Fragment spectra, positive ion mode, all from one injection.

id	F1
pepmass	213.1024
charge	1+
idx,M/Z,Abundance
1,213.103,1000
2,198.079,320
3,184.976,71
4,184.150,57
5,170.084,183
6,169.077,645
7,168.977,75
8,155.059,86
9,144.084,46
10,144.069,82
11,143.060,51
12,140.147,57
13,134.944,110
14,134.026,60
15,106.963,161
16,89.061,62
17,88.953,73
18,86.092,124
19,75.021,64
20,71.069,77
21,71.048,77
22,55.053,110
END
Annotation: Likely formula C13H12N2O ([M+H]+, ion C13H13N2O+). Estimated probability 0.91. It comes off at 0.4 min.
Ranked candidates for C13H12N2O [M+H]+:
  36% Harmine, COc1ccc2c(c1)[nH]c1c(C)nccc12
  10% 6-Methoxyharman, COc1ccc2[nH]c3c(C)nccc3c2c1
  54% none of these
Assigned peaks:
  55.053 C4H7+
  143.060 C9H7N2+ (loss of C4H6O)
  144.069 C9H8N2+•
  169.077 C11H9N2+ (loss of C2H4O)
  170.084 C11H10N2+•
  198.079 C12H10N2O+•
  213.103 C13H13N2O+ precursor

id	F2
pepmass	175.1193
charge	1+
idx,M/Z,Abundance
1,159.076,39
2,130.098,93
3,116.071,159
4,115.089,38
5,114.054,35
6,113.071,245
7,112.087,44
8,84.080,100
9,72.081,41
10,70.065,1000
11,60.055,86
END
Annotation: C6H14N4O2, [M+H]+: Arginine or an isomer (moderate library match). N=C(N)NCCCC(N)C(=O)O. Class: Organic acids and derivatives / Carboxylic acids and derivatives. It comes off at 1.2 min.
Assigned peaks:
  70.065 C4H8N+
  72.081 C4H10N+
  112.087 C5H10N3+ (loss of CH5NO2)
  116.071 C5H10NO2+ (loss of CH5N3)
  130.098 C5H12N3O+ (loss of CH3NO)

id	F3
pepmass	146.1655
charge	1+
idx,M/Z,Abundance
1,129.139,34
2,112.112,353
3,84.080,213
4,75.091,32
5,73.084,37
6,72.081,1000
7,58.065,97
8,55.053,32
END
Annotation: Neutral formula C7H19N3 ([M+H]+); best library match spermidine, SMILES NCCCCNCCCN. Class: Organonitrogen compounds. It comes off at 1.0 min.
Assigned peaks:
  58.065 C3H8N+ (loss of C4H12N2)
  72.081 C4H10N+ from *CCCCN
  129.139 C7H17N2+ (loss of NH3)

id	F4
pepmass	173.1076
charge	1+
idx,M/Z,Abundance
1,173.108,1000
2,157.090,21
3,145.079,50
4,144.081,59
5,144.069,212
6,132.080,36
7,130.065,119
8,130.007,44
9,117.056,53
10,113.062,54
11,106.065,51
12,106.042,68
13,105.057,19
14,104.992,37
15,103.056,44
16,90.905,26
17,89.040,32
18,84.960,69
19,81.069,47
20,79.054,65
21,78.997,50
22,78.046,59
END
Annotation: Ion formula C11H13N2+; adduct and structure open. Estimated probability 0.94. It comes off at 0.8 min.
Assigned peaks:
  78.046 C6H6+•
  79.054 C6H7+ (loss of C5H6N2)
  81.069 C6H9+ (loss of C5H4N2)
  89.040 C7H5+ (loss of C4H8N2)
  106.065 C7H8N+ (loss of C4H5N)
  130.065 C9H8N+ (loss of C2H5N)
  144.069 C9H8N2+•
  144.081 C10H10N+ (loss of CH3N)
  173.108 C11H13N2+ precursor

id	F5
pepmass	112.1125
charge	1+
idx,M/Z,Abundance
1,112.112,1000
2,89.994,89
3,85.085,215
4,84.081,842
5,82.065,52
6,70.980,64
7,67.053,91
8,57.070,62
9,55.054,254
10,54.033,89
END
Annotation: Ion formula C7H14N+; adduct and structure open. May be an in-source fragment. Estimated probability 1.00. It comes off at 1.0 min.
Assigned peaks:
  55.054 C4H7+ (loss of C3H7N)
  57.070 C4H9+ (loss of C3H5N)
  82.065 C5H8N+ (loss of C2H6)
  84.081 C5H10N+ (loss of C2H4)
  112.112 C7H14N+ precursor

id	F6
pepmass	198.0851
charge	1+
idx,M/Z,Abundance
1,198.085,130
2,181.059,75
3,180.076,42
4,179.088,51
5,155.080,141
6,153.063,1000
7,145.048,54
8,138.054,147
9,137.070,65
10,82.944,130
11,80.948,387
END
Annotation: Best structure, with high confidence: Citrulline, NC(=O)NCCCC(N)C(=O)O (C6H13N3O3, [M+Na]+). Class: Carboxylic acids and derivatives. Estimated probability 0.94. It comes off at 1.2 min.
Ranked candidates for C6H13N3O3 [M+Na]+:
  94% Citrulline, NC(=O)NCCCC(N)C(=O)O
  6% none of these
Assigned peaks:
  153.063 C5H10N2NaO2+ (loss of CH3NO)
  155.080 C5H12N2NaO2+ (loss of HNCO)
  181.059 C6H10N2NaO3+ (loss of NH3)
  198.085 C6H13N3NaO3+ precursor

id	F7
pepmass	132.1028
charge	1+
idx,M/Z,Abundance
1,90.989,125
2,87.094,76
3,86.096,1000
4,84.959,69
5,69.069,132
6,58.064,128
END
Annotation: Ion formula C6H14NO2+; adduct and structure open. Estimated probability 0.92. It comes off at 0.9 min.
Ranked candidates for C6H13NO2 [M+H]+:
  7% Isoleucine, CCC(C)C(N)C(=O)O
  5% Leucine, CC(C)CC(N)C(=O)O
  88% none of these
Assigned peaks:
  58.064 C3H8N+ (loss of C3H6O2)
  86.096 C5H12N+ (loss of CH2O2)

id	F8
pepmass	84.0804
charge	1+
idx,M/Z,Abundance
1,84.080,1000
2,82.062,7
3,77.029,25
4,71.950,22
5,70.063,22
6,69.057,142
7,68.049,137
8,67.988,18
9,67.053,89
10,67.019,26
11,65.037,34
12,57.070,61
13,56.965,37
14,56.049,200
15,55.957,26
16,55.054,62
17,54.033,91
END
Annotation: Ion formula C5H10N+; adduct and structure open. May be an in-source fragment. Estimated probability 0.99. It comes off at 1.1 min.
Assigned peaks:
  54.033 C3H4N+ (loss of C2H6)
  55.054 C4H7+ (loss of CH3N)
  56.049 C3H6N+ (loss of C2H4)
  57.070 C4H9+ (loss of HCN)
  68.049 C4H6N+ (loss of CH4)
  84.080 C5H10N+ precursor

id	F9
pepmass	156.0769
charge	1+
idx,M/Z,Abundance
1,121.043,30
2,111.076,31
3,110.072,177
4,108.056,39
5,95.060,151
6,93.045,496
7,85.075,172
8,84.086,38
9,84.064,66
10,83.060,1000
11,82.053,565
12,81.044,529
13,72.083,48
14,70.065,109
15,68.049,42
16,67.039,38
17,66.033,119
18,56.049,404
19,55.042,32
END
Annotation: Putatively histidine (C6H9N3O2, [M+H]+): NC(Cc1c[nH]cn1)C(=O)O. It comes off at 1.2 min.
Assigned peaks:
  56.049 C3H6N+
  81.044 C4H5N2+ from *Cc1c[nH]cn1
  83.060 C4H7N2+ from *Cc1c[nH]cn1
  93.045 C5H5N2+ (loss of CH5NO2)
  95.060 C5H7N2+ (loss of CH3NO2)
  110.072 C5H8N3+ histidine immonium

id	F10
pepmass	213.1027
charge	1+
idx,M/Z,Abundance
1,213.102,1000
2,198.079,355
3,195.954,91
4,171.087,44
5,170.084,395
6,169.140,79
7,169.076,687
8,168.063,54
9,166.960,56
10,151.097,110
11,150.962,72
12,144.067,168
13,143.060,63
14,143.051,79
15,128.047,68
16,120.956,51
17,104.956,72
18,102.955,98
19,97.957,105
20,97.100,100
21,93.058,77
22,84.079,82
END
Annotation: Likely formula C13H12N2O ([M+H]+, ion C13H13N2O+). Estimated probability 0.92. It comes off at 0.8 min.
Ranked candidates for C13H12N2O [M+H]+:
  39% Harmine, COc1ccc2c(c1)[nH]c1c(C)nccc12
  13% 6-Methoxyharman, COc1ccc2[nH]c3c(C)nccc3c2c1
  48% none of these
Assigned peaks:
  93.058 C6H7N+•
  143.060 C9H7N2+ (loss of C4H6O)
  144.067 C9H8N2+•
  169.076 C11H9N2+ (loss of C2H4O)
  170.084 C11H10N2+•
  198.079 C12H10N2O+•
  213.102 C13H13N2O+ precursor

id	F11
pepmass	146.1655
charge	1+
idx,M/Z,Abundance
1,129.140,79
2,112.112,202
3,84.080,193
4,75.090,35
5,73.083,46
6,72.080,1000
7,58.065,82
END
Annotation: Neutral formula C7H19N3 ([M+H]+); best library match spermidine, SMILES NCCCCNCCCN. Compound class: Organonitrogen compounds. It comes off at 1.0 min.
Assigned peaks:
  58.065 C3H8N+ (loss of C4H12N2)
  72.080 C4H10N+ from *CCCCN

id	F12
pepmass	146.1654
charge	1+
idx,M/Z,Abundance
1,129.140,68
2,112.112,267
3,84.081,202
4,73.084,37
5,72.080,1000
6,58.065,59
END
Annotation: [M+H]+, C7H19N3, NCCCCNCCCN, spermidine [level 2]. It comes off at 1.0 min.
Assigned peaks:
  58.065 C3H8N+ (loss of C4H12N2)
  72.080 C4H10N+ from *CCCCN

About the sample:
Organism or sample type: Pseudomonas aeruginosa
MS platform: timsTOF Pro
Material: bacterial cell pellet
Extract: methanol
Strain: isolate CH2706
Time: grown to OD600 about 2
Medium: LB medium
Method: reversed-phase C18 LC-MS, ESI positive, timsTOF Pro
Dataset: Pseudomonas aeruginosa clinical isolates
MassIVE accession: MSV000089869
